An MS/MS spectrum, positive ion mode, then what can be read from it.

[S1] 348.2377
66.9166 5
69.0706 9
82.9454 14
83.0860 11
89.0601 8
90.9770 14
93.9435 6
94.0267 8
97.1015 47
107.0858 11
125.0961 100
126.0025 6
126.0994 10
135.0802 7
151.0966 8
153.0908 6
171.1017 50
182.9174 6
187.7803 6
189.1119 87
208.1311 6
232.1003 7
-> Likely formula C17H30O6 ([M+NH4]+, ion C17H34NO6+). Class: Fatty Acyls. (p = 0.95). Retention 4.7 min.
Chance of each structure for C17H30O6 [M+NH4]+: O=C(O)CCCCCCCOC(=O)CCCCCCCC(=O)O (in silico) (0.07) | CCCCCCC(OC(=O)CCCCCCCC(=O)O)C(=O)O (in silico) (0.03) | CCC(CCCC(=O)O)COC(=O)CCCCCCCC(=O)O (in silico) (0.03) | none of these (0.87)
Peak assignments: 189.1119 C9H17O4+ | 171.1017 C9H15O3+ | 153.0908 C9H13O2+ | 151.0966 C6H15O4+ | 135.0802 C9H11O+ | 125.0961 C8H13O+ | 107.0858 C8H11+ | 97.1015 C7H13+ | 89.0601 C4H9O2+ | 83.0860 C6H11+ | 69.0706 C5H9+

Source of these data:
Organism: Homo sapiens
Instrument: Q Exactive
Study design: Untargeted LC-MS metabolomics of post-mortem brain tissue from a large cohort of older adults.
Sample: material: brain tissue
Project: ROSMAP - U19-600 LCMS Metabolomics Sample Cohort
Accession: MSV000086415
